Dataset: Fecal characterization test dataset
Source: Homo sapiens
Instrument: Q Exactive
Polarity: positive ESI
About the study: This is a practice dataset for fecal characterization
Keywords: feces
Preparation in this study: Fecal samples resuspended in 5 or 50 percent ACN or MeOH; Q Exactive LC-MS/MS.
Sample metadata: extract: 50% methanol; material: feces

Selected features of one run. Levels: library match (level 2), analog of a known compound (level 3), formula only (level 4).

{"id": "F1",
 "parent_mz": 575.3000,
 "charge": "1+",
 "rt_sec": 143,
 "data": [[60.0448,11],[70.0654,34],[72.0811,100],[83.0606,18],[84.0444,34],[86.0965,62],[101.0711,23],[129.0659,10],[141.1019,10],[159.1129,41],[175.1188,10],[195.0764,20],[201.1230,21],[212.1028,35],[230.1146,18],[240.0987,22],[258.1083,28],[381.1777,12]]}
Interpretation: Likely formula C24H42N6O10 ([M+H]+, ion C24H43N6O10+). Class: Carboxylic acids and derivatives. Estimated probability 0.96.
Fragment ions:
  381.1777 C17H25N4O6+
  258.1083 C10H16N3O5+
  240.0987 C10H14N3O4+
  212.1028 C9H14N3O3+
  201.1230 C9H17N2O3+
  195.0764 C9H11N2O3+
  175.1188 C6H15N4O2+
  159.1129 C7H15N2O2+
  141.1019 C7H13N2O+
  129.0659 C5H9N2O2+
  101.0711 C4H9N2O+
  86.0965 C5H12N+
  84.0444 C4H6NO+
  83.0606 C4H7N2+
  72.0811 C4H10N+
  70.0654 C4H8N+
  60.0448 C2H6NO+

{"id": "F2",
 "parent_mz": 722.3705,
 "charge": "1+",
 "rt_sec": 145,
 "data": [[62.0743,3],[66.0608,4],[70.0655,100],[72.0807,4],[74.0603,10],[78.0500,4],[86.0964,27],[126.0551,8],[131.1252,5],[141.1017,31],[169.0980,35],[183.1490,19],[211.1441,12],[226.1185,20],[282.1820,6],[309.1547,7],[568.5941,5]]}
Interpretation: Likely formula C33H51N7O11 ([M+H]+, ion C33H52N7O11+). Class: Polypeptides. Estimated probability 0.92.
Possible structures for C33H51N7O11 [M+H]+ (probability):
  CC(C)CC(N)C(=O)N1CCCC1C(=O)NC(C)C(=O)NCC(=O)NC(C(=O)NC(C(=O)NC(Cc1ccc(O)cc1)C(=O)O)C(C)O)C(C)O (in silico): 0.16
  other: 0.84
Fragment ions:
  282.1820 C14H24N3O3+
  226.1185 C10H16N3O3+
  211.1441 C11H19N2O2+
  183.1490 C10H19N2O+
  169.0980 C8H13N2O2+
  141.1017 C7H13N2O+
  126.0551 C6H8NO2+
  86.0964 C5H12N+
  74.0603 C3H8NO+
  72.0807 C4H10N+
  70.0655 C4H8N+

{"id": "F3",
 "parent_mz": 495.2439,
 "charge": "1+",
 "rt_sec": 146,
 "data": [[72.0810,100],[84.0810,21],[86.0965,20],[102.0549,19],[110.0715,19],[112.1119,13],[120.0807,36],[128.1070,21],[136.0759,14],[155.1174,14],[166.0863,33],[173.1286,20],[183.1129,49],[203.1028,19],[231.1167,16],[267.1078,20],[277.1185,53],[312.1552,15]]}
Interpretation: Likely formula C23H34N4O8 ([M+H]+, ion C23H35N4O8+). Estimated probability 0.98.
Possible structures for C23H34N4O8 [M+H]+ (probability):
  CC(C)C(N)C(=O)NC(C(=O)NC(CCC(=O)O)C(=O)NC(Cc1ccccc1)C(=O)O)C(C)O (in silico): 0.19
  other: 0.81
Fragment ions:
  312.1552 C14H22N3O5+
  277.1185 C14H17N2O4+
  231.1167 C18H15+
  203.1028 C8H15N2O4+
  183.1129 C9H15N2O2+
  173.1286 C8H17N2O2+
  166.0863 C9H12NO2+
  155.1174 C8H15N2O+
  136.0759 C8H10NO+
  128.1070 C7H14NO+
  120.0807 C8H10N+
  112.1119 C7H14N+
  110.0715 C5H8N3+
  102.0549 C4H8NO2+
  86.0965 C5H12N+
  84.0810 C5H10N+
  72.0810 C4H10N+

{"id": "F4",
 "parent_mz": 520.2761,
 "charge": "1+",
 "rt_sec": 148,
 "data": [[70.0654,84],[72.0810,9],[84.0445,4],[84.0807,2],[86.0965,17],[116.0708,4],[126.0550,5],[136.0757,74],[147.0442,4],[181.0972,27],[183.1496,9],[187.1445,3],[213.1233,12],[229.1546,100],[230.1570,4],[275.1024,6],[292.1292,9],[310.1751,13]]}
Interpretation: Likely formula C25H37N5O7 ([M+H]+, ion C25H38N5O7+). Estimated probability 1.00.
Fragment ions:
  310.1751 C15H24N3O4+
  292.1292 C14H18N3O4+
  275.1024 C14H15N2O4+
  229.1546 C11H21N2O3+
  213.1233 C10H17N2O3+
  183.1496 C10H19N2O+
  181.0972 C9H13N2O2+
  147.0442 C9H7O2+
  136.0757 C8H10NO+
  126.0550 C6H8NO2+
  86.0965 C5H12N+
  72.0810 C4H10N+
  70.0654 C4H8N+

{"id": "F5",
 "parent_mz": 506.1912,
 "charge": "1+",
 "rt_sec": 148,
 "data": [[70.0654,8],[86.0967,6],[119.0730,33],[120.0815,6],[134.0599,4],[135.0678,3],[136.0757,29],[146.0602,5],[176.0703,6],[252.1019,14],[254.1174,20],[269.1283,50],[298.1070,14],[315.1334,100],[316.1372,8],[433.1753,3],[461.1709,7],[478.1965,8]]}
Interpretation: Likely formula C27H27N3O7 ([M+H]+, ion C27H28N3O7+). Class: Carboxylic acids and derivatives. Estimated probability 0.98.
Possible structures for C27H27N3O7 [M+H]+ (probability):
  NC1Cc2ccc(O)c(c2)Oc2ccc(cc2)CC(C(=O)O)NC(=O)C(Cc2ccc(O)cc2)NC1=O (in silico): 0.14
  NC1Cc2ccc(cc2)Oc2cc(ccc2O)CC(C(=O)O)N=C(O)C(Cc2ccc(O)cc2)N=C1O (in silico): 0.03
  other: 0.83
Fragment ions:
  478.1965 C26H28N3O6+ (loss of CO)
  461.1709 C26H25N2O6+ (loss of CH3NO)
  315.1334 C17H19N2O4+
  298.1070 C17H16NO4+
  269.1283 C16H17N2O2+
  254.1174 C16H16NO2+
  252.1019 C16H14NO2+
  176.0703 C10H10NO2+
  146.0602 C9H8NO+
  136.0757 C8H10NO+
  134.0599 C8H8NO+
  120.0815 C8H10N+
  119.0730 C8H9N+•
  86.0967 C5H12N+
  70.0654 C4H8N+

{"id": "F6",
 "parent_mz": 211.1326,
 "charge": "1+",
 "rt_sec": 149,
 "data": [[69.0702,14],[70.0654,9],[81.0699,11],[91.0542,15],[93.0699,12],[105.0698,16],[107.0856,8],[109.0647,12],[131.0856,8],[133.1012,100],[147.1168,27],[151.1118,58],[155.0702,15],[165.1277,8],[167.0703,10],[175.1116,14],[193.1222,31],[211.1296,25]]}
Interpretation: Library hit: Jasmonic acid; C12H18O3; [M+H]+; CCC=CCC1C(=O)CCC1CC(=O)O. Belongs to Fatty Acyls.
Fragment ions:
  193.1222 C12H17O2+ (loss of H2O)
  175.1116 C12H15O+ (loss of 2 H2O)
  165.1277 C11H17O+ (loss of CH2O2)
  155.0702 C8H11O3+ (piece *CC1C(=O)CCC1CC(=O)O)
  151.1118 C10H15O+ (piece *C1CCC(=O)C1CC=CCC)
  147.1168 C11H15+ (loss of CH2O2 + H2O)
  133.1012 C10H13+ (loss of C2H6O3)
  131.0856 C10H11+ (loss of C2H8O3)
  109.0647 C7H9O+
  107.0856 C8H11+
  105.0698 C8H9+
  93.0699 C7H9+
  91.0542 C7H7+
  81.0699 C6H9+
  69.0702 C5H9+ (piece *CC=CCC)

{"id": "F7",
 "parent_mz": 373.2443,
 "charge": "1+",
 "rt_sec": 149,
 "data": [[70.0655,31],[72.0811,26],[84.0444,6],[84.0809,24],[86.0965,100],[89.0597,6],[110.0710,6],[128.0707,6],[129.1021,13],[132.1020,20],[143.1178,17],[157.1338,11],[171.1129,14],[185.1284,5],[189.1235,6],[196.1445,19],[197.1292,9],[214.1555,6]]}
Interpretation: Likely formula C17H32N4O5 ([M+H]+, ion C17H33N4O5+). Estimated probability 0.94.
Fragment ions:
  214.1555 C10H20N3O2+
  197.1292 C10H17N2O2+
  196.1445 C10H18N3O+
  189.1235 C8H17N2O3+
  185.1284 C9H17N2O2+
  171.1129 C8H15N2O2+
  157.1338 C8H17N2O+
  143.1178 C7H15N2O+
  132.1020 C6H14NO2+
  129.1021 C6H13N2O+
  128.0707 C6H10NO2+
  110.0710 C5H8N3+
  86.0965 C5H12N+
  84.0809 C5H10N+
  84.0444 C4H6NO+
  72.0811 C4H10N+
  70.0655 C4H8N+

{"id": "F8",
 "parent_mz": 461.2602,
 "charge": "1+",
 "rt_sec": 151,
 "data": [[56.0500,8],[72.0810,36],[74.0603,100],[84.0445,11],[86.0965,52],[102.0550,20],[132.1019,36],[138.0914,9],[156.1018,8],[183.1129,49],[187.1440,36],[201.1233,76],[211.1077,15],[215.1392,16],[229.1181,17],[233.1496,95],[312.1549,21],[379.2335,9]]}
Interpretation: Likely formula C20H36N4O8 ([M+H]+, ion C20H37N4O8+). Estimated probability 0.99.
Possible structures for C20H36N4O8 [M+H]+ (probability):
  CC(C)CC(NC(=O)C(NC(=O)C(NC(=O)C(N)CCC(=O)O)C(C)C)C(C)O)C(=O)O (in silico): 0.08
  CCC(C)C(NC(=O)C(NC(=O)C(NC(=O)C(N)CCC(=O)O)C(C)C)C(C)O)C(=O)O (in silico): 0.03
  other: 0.89
Fragment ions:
  312.1549 C14H22N3O5+
  233.1496 C10H21N2O4+
  229.1181 C10H17N2O4+
  215.1392 C10H19N2O3+
  211.1077 C10H15N2O3+
  201.1233 C9H17N2O3+
  187.1440 C9H19N2O2+
  183.1129 C9H15N2O2+
  156.1018 C8H14NO2+
  138.0914 C8H12NO+
  132.1019 C6H14NO2+
  102.0550 C4H8NO2+
  86.0965 C5H12N+
  84.0445 C4H6NO+
  74.0603 C3H8NO+
  72.0810 C4H10N+
  56.0500 C3H6N+

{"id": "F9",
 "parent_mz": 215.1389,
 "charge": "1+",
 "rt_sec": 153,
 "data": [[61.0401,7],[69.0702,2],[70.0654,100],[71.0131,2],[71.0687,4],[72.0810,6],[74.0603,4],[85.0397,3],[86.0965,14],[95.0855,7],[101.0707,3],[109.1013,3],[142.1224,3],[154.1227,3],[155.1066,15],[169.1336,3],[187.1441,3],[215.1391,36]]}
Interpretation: The ion is C10H19N2O3+. Class: Carboxylic acids and derivatives. Estimated probability 1.00.
Fragment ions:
  215.1391 C10H19N2O3+ precursor
  155.1066 C9H15O2+ (loss of CH4N2O)
  95.0855 C7H11+
  86.0965 C5H12N+
  72.0810 C4H10N+
  70.0654 C4H8N+

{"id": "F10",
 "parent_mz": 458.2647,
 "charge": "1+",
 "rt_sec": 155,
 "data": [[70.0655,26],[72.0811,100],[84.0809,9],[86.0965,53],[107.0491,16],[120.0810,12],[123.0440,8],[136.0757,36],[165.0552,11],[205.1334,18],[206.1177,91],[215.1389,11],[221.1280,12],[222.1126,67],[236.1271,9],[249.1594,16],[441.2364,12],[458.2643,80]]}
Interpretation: Likely formula C25H35N3O5 ([M+H]+, ion C25H36N3O5+). Class: Phenols. Estimated probability 0.96.
Possible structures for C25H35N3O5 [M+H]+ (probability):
  NCCCCN(CCCNC(=O)CCc1ccc(O)cc1)C(=O)CCc1ccc(O)c(O)c1 (in silico): 0.10
  NCCCCN(CCCNC(=O)CCc1ccc(O)c(O)c1)C(=O)CCc1ccc(O)cc1 (in silico): 0.06
  other: 0.84
Fragment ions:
  458.2643 C25H36N3O5+ precursor
  441.2364 C25H33N2O5+ (loss of NH3)
  249.1594 C14H21N2O2+
  236.1271 C13H18NO3+
  222.1126 C12H16NO3+
  221.1280 C12H17N2O2+
  215.1389 C10H19N2O3+
  206.1177 C12H16NO2+
  205.1334 C12H17N2O+
  165.0552 C9H9O3+
  136.0757 C8H10NO+
  123.0440 C7H7O2+
  120.0810 C8H10N+
  107.0491 C7H7O+
  86.0965 C5H12N+
  84.0809 C5H10N+
  72.0811 C4H10N+
  70.0655 C4H8N+

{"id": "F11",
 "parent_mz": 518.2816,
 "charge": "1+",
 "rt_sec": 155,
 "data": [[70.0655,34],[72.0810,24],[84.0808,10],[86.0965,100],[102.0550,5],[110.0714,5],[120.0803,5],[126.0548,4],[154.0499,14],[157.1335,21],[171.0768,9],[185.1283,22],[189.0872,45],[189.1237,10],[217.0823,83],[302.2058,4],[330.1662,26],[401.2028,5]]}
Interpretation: Likely formula C22H39N5O9 ([M+H]+, ion C22H40N5O9+). Class: Carboxylic acids and derivatives. Estimated probability 0.98.
Fragment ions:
  401.2028 C17H29N4O7+
  330.1662 C14H24N3O6+
  217.0823 C8H13N2O5+
  189.1237 C8H17N2O3+
  189.0872 C7H13N2O4+
  185.1283 C9H17N2O2+
  171.0768 C7H11N2O3+
  157.1335 C8H17N2O+
  154.0499 C7H8NO3+
  126.0548 C6H8NO2+
  120.0803 C8H10N+
  110.0714 C5H8N3+
  102.0550 C4H8NO2+
  86.0965 C5H12N+
  84.0808 C5H10N+
  72.0810 C4H10N+
  70.0655 C4H8N+

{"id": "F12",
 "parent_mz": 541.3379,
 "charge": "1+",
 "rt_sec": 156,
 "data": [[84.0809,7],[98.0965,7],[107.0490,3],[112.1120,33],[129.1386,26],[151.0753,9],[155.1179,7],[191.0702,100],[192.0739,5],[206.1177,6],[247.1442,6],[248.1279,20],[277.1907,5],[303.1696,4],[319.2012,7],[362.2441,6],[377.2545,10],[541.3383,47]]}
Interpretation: Likely formula C30H44N4O5 ([M+H]+, ion C30H45N4O5+). Estimated probability 0.90.
Fragment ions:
  541.3383 C30H45N4O5+ precursor
  377.2545 C20H33N4O3+
  362.2441 C20H32N3O3+
  319.2012 C18H27N2O3+
  303.1696 C17H23N2O3+
  277.1907 C16H25N2O2+
  248.1279 C14H18NO3+
  247.1442 C14H19N2O2+
  206.1177 C12H16NO2+
  191.0702 C11H11O3+
  155.1179 C8H15N2O+
  151.0753 C9H11O2+
  129.1386 C7H17N2+
  112.1120 C7H14N+
  98.0965 C6H12N+
  84.0809 C5H10N+

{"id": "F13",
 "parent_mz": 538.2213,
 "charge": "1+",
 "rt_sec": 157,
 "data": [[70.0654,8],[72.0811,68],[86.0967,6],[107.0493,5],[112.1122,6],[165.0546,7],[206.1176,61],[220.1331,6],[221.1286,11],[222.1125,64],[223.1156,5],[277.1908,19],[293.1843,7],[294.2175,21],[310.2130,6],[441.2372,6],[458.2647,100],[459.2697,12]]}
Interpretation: Likely formula C25H35N3O8S ([M+H]+, ion C25H36N3O8S+). Estimated probability 0.94.
Fragment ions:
  458.2647 C25H36N3O5+ (loss of SO3)
  441.2372 C25H33N2O5+ (loss of H3NO3S)
  310.2130 C16H28N3O3+
  294.2175 C16H28N3O2+
  277.1908 C16H25N2O2+
  222.1125 C12H16NO3+
  221.1286 C12H17N2O2+
  220.1331 C13H18NO2+
  206.1176 C12H16NO2+
  165.0546 C9H9O3+
  112.1122 C7H14N+
  107.0493 C7H7O+
  86.0967 C5H12N+
  72.0811 C4H10N+
  70.0654 C4H8N+

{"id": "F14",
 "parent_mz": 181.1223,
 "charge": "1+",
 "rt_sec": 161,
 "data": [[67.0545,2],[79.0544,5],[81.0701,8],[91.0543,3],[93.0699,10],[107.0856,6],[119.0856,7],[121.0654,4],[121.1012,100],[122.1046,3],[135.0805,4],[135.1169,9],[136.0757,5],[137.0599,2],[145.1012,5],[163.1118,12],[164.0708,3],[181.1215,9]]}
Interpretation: The ion is C11H17O2+. May be an in-source fragment. Estimated probability 1.00.
Fragment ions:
  181.1215 C11H17O2+ precursor
  163.1118 C11H15O+ (loss of H2O)
  145.1012 C11H13+ (loss of 2 H2O)
  135.1169 C10H15+ (loss of CH2O2)
  121.1012 C9H13+ (loss of C2H4O2)
  119.0856 C9H11+ (loss of C2H6O2)
  107.0856 C8H11+ (loss of C3H6O2)
  93.0699 C7H9+ (loss of C4H8O2)
  81.0701 C6H9+
  79.0544 C6H7+

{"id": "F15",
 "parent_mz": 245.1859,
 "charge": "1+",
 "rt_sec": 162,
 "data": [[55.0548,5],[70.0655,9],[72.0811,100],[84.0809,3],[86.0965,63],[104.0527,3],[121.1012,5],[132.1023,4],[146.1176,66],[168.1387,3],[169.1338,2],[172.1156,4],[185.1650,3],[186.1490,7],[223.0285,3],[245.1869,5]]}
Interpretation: The ion is C12H25N2O3+. Class: Carboxylic acids and derivatives. Estimated probability 1.00.
Fragment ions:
  245.1869 C12H25N2O3+ precursor
  186.1490 C10H20NO2+ (loss of C2H5NO)
  146.1176 C7H16NO2+ (loss of C5H9NO)
  121.1012 C9H13+
  86.0965 C5H12N+
  72.0811 C4H10N+
  70.0655 C4H8N+
  55.0548 C4H7+

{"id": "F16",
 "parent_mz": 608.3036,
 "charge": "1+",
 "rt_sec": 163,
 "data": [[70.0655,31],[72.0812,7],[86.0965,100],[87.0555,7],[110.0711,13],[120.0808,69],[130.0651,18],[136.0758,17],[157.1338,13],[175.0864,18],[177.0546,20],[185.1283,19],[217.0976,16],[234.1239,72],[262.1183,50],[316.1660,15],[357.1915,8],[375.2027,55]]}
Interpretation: Likely formula C27H41N7O9 ([M+H]+, ion C27H42N7O9+). Estimated probability 0.96.
Fragment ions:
  316.1660 C17H22N3O3+
  262.1183 C13H16N3O3+
  234.1239 C12H16N3O2+
  217.0976 C12H13N2O2+
  185.1283 C9H17N2O2+
  177.0546 C10H9O3+
  175.0864 C10H11N2O+
  157.1338 C8H17N2O+
  136.0758 C8H10NO+
  130.0651 C9H8N+
  120.0808 C8H10N+
  110.0711 C5H8N3+
  87.0555 C3H7N2O+
  86.0965 C5H12N+
  72.0812 C4H10N+
  70.0655 C4H8N+

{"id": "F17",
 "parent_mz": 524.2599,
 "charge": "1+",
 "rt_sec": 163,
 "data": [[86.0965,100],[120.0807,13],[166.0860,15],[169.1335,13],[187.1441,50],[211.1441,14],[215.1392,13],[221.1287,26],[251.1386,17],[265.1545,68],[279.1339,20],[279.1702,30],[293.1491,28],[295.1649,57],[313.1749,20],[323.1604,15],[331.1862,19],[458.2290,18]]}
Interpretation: The ion is C25H38N3O9+. This ion alone may not settle the call. Estimated probability 0.90.
Fragment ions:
  458.2290 C24H32N3O6+ (loss of CH6O3)
  331.1862 C15H27N2O6+
  323.1604 C16H23N2O5+
  313.1749 C15H25N2O5+
  295.1649 C15H23N2O4+
  293.1491 C15H21N2O4+
  279.1702 C15H23N2O3+
  279.1339 C14H19N2O4+
  265.1545 C14H21N2O3+
  251.1386 C13H19N2O3+
  221.1287 C12H17N2O2+
  215.1392 C10H19N2O3+
  211.1441 C11H19N2O2+
  187.1441 C9H19N2O2+
  169.1335 C9H17N2O+
  166.0860 C9H12NO2+
  120.0807 C8H10N+
  86.0965 C5H12N+

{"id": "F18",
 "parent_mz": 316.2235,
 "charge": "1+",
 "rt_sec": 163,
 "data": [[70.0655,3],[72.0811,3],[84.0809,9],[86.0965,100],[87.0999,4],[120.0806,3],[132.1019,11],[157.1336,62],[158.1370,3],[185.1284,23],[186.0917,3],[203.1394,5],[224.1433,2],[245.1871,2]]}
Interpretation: Likely formula C15H29N3O4 ([M+H]+, ion C15H30N3O4+). Estimated probability 0.99.
Possible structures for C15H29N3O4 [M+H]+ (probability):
  Ala-Ile-Ile, CCC(C)C(NC(=O)C(NC(=O)C(C)N)C(C)CC)C(=O)O: 0.08
  Ala-Ile-Leu, CCC(C)C(NC(=O)C(C)N)C(=O)NC(CC(C)C)C(=O)O: 0.06
  Ala-Leu-Ile, CCC(C)C(NC(=O)C(CC(C)C)NC(=O)C(C)N)C(=O)O: 0.05
  Ala-Leu-Leu, CC(C)CC(NC(=O)C(CC(C)C)NC(=O)C(C)N)C(=O)O: 0.03
  other: 0.78
Fragment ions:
  203.1394 C9H19N2O3+
  185.1284 C9H17N2O2+
  157.1336 C8H17N2O+
  132.1019 C6H14NO2+
  86.0965 C5H12N+
  84.0809 C5H10N+

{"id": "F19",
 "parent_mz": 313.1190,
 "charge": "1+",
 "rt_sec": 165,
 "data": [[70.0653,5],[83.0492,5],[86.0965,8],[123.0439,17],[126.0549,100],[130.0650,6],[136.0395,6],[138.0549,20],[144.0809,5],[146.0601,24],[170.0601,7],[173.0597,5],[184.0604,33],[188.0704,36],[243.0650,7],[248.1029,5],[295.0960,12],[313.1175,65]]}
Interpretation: Likely formula C17H16N2O4 ([M+H]+, ion C17H17N2O4+). Estimated probability 0.98.
Possible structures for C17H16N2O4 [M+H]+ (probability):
  Calipyridone C, Cc1cc(O)cc(=O)n1C(Cc1c[nH]c2ccccc12)C(=O)O: 0.50
  2-(2,6-dihydroxyanilino)-3-(1H-indol-3-yl)propanoic acid, O=C(O)C(Cc1c[nH]c2ccccc12)Nc1c(O)cccc1O: 0.03
  other: 0.47
Fragment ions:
  313.1175 C17H17N2O4+ precursor
  243.0650 C14H11O4+ (loss of C3H6N2)
  188.0704 C11H10NO2+
  184.0604 C8H10NO4+
  173.0597 C11H9O2+
  170.0601 C11H8NO+
  146.0601 C9H8NO+
  144.0809 C10H10N+
  138.0549 C7H8NO2+
  136.0395 C7H6NO2+
  130.0650 C9H8N+
  126.0549 C6H8NO2+
  123.0439 C7H7O2+
  83.0492 C5H7O+
  70.0653 C4H8N+

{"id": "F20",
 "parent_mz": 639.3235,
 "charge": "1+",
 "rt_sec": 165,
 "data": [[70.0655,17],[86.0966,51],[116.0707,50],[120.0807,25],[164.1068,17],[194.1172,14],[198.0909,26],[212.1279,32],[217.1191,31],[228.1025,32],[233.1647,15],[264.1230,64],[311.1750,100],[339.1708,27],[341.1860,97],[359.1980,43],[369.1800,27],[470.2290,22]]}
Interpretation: Likely formula C30H46N4O11 ([M+H]+, ion C30H47N4O11+). Estimated probability 0.91.
Possible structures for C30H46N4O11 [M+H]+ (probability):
  CC(C)CC(NC(=O)C(Cc1ccccc1)NCC(=O)C(O)C(O)C(O)CO)C(=O)NC(C(=O)N1CCCC1C(=O)O)C(C)O (in silico): 0.11
  other: 0.89
Fragment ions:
  470.2290 C27H34O7+•
  369.1800 C21H25N2O4+
  359.1980 C20H27N2O4+
  341.1860 C20H25N2O3+
  339.1708 C20H23N2O3+
  311.1750 C19H23N2O2+
  264.1230 C14H18NO4+
  233.1647 C14H21N2O+
  228.1025 C14H14NO2+
  217.1191 C9H17N2O4+
  212.1279 C11H18NO3+
  198.0909 C13H12NO+
  194.1172 C11H16NO2+
  164.1068 C10H14NO+
  120.0807 C8H10N+
  116.0707 C5H10NO2+
  86.0966 C5H12N+
  70.0655 C4H8N+

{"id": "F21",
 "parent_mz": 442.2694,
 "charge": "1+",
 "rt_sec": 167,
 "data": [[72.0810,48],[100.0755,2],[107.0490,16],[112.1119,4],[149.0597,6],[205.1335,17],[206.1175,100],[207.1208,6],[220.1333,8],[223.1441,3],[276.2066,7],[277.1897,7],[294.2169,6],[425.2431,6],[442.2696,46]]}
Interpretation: Likely formula C25H35N3O4 ([M+H]+, ion C25H36N3O4+). Class: Phenols. Estimated probability 0.97.
Possible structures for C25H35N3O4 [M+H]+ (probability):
  NCCCCN(CCCNC(=O)CCc1ccc(O)cc1)C(=O)CCc1ccc(O)cc1 (in silico): 0.17
  O=C(CCc1ccc(O)cc1)NCCCCNCCCNC(=O)CCc1ccc(O)cc1 (in silico): 0.03
  other: 0.80
Fragment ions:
  442.2696 C25H36N3O4+ precursor
  425.2431 C25H33N2O4+ (loss of NH3)
  294.2169 C16H28N3O2+
  277.1897 C16H25N2O2+
  276.2066 C16H26N3O+
  220.1333 C13H18NO2+
  206.1175 C12H16NO2+
  205.1335 C12H17N2O+
  149.0597 C9H9O2+
  107.0490 C7H7O+
  72.0810 C4H10N+

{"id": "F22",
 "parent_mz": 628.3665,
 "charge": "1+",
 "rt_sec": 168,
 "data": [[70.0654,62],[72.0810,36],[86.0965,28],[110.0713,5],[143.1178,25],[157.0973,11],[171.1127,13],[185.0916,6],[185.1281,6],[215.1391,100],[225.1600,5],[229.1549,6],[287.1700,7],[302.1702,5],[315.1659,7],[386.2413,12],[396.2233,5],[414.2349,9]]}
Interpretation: The ion is C28H50N7O9+. This ion alone may not settle the call. Estimated probability 0.91.
Fragment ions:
  414.2349 C18H32N5O6+
  302.1702 C13H24N3O5+
  229.1549 C11H21N2O3+
  225.1600 C12H21N2O2+
  215.1391 C10H19N2O3+
  185.1281 C9H17N2O2+
  185.0916 C8H13N2O3+
  171.1127 C8H15N2O2+
  157.0973 C7H13N2O2+
  143.1178 C7H15N2O+
  110.0713 C5H8N3+
  86.0965 C5H12N+
  72.0810 C4H10N+
  70.0654 C4H8N+

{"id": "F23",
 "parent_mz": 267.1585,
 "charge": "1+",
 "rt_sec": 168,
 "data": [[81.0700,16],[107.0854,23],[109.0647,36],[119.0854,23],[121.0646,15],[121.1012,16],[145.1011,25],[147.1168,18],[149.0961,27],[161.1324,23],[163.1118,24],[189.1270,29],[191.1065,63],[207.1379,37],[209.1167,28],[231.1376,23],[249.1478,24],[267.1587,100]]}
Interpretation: Precursor ion composition C15H23O4+; no structure assigned.
Fragment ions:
  267.1587 C15H23O4+ precursor
  249.1478 C15H21O3+ (loss of H2O)
  231.1376 C15H19O2+ (loss of 2 H2O)
  209.1167 C12H17O3+ (loss of C3H6O)
  207.1379 C13H19O2+ (loss of C2H4O2)
  191.1065 C12H15O2+ (loss of C3H8O2)
  189.1270 C13H17O+ (loss of C2H6O3)
  163.1118 C11H15O+
  161.1324 C12H17+
  149.0961 C10H13O+
  147.1168 C11H15+
  145.1011 C11H13+
  121.1012 C9H13+
  121.0646 C8H9O+
  119.0854 C9H11+
  109.0647 C7H9O+
  107.0854 C8H11+
  81.0700 C6H9+

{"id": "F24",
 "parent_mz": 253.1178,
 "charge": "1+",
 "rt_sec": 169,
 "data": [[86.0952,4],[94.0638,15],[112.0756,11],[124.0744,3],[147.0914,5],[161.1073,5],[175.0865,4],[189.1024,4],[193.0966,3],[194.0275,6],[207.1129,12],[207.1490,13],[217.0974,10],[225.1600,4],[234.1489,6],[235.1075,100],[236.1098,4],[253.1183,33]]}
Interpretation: Likely formula C12H16N2O4 ([M+H]+, ion C12H17N2O4+). Estimated probability 0.73.
Possible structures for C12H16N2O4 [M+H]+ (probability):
  3-ethyl-2,5-pyrazinedipropanoic acid, CCc1nc(CCC(=O)O)cnc1CCC(=O)O: 0.44
  Cc1nc(CCC(=O)O)c(C)nc1CCC(=O)O: 0.07
  O=C(O)CCCc1cnc(CCCC(=O)O)cn1 (in silico): 0.04
  other: 0.45
Fragment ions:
  253.1183 C12H17N2O4+ precursor
  235.1075 C12H15N2O3+ (loss of H2O)
  217.0974 C12H13N2O2+ (loss of 2 H2O)
  207.1129 C11H15N2O2+ (loss of CH2O2)
  161.1073 C10H13N2+ (loss of C2H4O4)
  147.0914 C9H11N2+
  112.0756 C6H10NO+

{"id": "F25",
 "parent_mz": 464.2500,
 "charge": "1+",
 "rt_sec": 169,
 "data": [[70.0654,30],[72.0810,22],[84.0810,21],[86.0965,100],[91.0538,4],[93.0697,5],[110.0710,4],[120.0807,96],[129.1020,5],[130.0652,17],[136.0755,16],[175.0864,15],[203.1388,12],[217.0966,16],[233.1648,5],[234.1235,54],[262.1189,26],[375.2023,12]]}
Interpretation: Likely formula C22H33N5O6 ([M+H]+, ion C22H34N5O6+). Class: Polypeptides. Estimated probability 0.96.
Possible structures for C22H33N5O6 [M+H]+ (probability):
  CC(C)CC(NC(=O)C(Cc1ccccc1)NC(=O)C(N)CC(N)=O)C(=O)NC(C)C(=O)O (in silico): 0.12
  CCC(C)C(NC(=O)C(Cc1ccccc1)NC(=O)C(N)CC(N)=O)C(=O)NC(C)C(=O)O (in silico): 0.06
  other: 0.82
Fragment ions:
  375.2023 C19H27N4O4+ (loss of C3H7NO2)
  262.1189 C13H16N3O3+
  234.1235 C12H16N3O2+
  233.1648 C14H21N2O+
  217.0966 C12H13N2O2+
  203.1388 C9H19N2O3+
  175.0864 C10H11N2O+
  136.0755 C8H10NO+
  130.0652 C9H8N+
  129.1020 C6H13N2O+
  120.0807 C8H10N+
  110.0710 C5H8N3+
  93.0697 C7H9+
  86.0965 C5H12N+
  84.0810 C5H10N+
  72.0810 C4H10N+
  70.0654 C4H8N+

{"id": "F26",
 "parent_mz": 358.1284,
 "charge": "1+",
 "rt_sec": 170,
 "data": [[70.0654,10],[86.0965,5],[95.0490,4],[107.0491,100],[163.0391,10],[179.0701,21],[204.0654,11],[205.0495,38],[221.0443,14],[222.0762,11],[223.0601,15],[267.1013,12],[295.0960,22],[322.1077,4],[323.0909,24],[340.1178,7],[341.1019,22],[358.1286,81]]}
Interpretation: Ion formula probably C19H20NO6+. Estimated probability 0.86.
Fragment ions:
  358.1286 C19H20NO6+ precursor
  341.1019 C19H17O6+ (loss of NH3)
  340.1178 C19H18NO5+ (loss of H2O)
  323.0909 C19H15O5+ (loss of H2O + NH3)
  322.1077 C19H16NO4+ (loss of 2 H2O)
  295.0960 C18H15O4+ (loss of CH5NO2)
  267.1013 C17H15O3+ (loss of C2H5NO3)
  223.0601 C11H11O5+
  222.0762 C11H12NO4+
  221.0443 C11H9O5+
  205.0495 C11H9O4+
  204.0654 C11H10NO3+
  179.0701 C10H11O3+
  163.0391 C9H7O3+
  107.0491 C7H7O+
  86.0965 C5H12N+
  70.0654 C4H8N+

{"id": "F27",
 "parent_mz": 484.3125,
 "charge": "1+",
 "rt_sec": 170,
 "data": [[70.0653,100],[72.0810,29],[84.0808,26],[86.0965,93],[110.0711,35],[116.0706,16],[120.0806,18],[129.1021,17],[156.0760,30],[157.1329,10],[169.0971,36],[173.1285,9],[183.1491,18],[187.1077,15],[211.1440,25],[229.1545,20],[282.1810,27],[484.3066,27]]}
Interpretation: Likely formula C23H41N5O6 ([M+H]+, ion C23H42N5O6+). Class: Polypeptides. Estimated probability 0.91.
Possible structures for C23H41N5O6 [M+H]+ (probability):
  CCC(C)C(NC(=O)C(C)NC(=O)C1CCCN1)C(=O)NC(C(=O)NC(C)C(=O)O)C(C)CC (in silico): 0.12
  CC(C)CC(N)C(=O)N1CCCC1C(=O)NC(C)C(=O)NC(CC(C)C)C(=O)NC(C)C(=O)O (in silico): 0.03
  other: 0.85
Fragment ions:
  282.1810 C14H24N3O3+
  229.1545 C11H21N2O3+
  211.1440 C11H19N2O2+
  187.1077 C8H15N2O3+
  183.1491 C10H19N2O+
  173.1285 C8H17N2O2+
  169.0971 C8H13N2O2+
  157.1329 C8H17N2O+
  156.0760 C6H10N3O2+
  129.1021 C6H13N2O+
  120.0806 C8H10N+
  116.0706 C5H10NO2+
  110.0711 C5H8N3+
  86.0965 C5H12N+
  84.0808 C5H10N+
  72.0810 C4H10N+
  70.0653 C4H8N+

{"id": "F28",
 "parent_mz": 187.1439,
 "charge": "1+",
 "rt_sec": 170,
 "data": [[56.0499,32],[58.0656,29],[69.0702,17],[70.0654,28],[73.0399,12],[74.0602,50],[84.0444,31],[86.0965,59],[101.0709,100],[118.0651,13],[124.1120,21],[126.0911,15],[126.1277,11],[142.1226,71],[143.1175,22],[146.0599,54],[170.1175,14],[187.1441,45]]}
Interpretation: The ion is C9H19N2O2+. Estimated probability 0.99.
Fragment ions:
  187.1441 C9H19N2O2+ precursor
  170.1175 C9H16NO2+ (loss of NH3)
  143.1175 C7H15N2O+ (loss of C2H4O)
  142.1226 C8H16NO+ (loss of CH3NO)
  126.1277 C8H16N+ (loss of CH3NO2)
  126.0911 C7H12NO+ (loss of C2H7NO)
  124.1120 C8H14N+ (loss of CH5NO2)
  101.0709 C4H9N2O+ (loss of C5H10O)
  86.0965 C5H12N+
  84.0444 C4H6NO+
  74.0602 C3H8NO+
  73.0399 C2H5N2O+
  70.0654 C4H8N+
  69.0702 C5H9+
  58.0656 C3H8N+
  56.0499 C3H6N+

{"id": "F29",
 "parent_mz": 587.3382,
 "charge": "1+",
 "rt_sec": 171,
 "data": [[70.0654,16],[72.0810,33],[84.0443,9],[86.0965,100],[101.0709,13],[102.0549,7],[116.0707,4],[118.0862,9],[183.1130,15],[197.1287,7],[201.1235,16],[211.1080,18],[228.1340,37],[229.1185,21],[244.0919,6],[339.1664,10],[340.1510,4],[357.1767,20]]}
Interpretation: Likely formula C26H46N6O9 ([M+H]+, ion C26H47N6O9+). Estimated probability 0.97.
Fragment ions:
  357.1767 C15H25N4O6+
  340.1510 C15H22N3O6+
  339.1664 C15H23N4O5+
  244.0919 C9H14N3O5+
  228.1340 C10H18N3O3+
  211.1080 C10H15N2O3+
  201.1235 C9H17N2O3+
  197.1287 C10H17N2O2+
  183.1130 C9H15N2O2+
  118.0862 C5H12NO2+
  116.0707 C5H10NO2+
  102.0549 C4H8NO2+
  101.0709 C4H9N2O+
  86.0965 C5H12N+
  84.0443 C4H6NO+
  72.0810 C4H10N+
  70.0654 C4H8N+
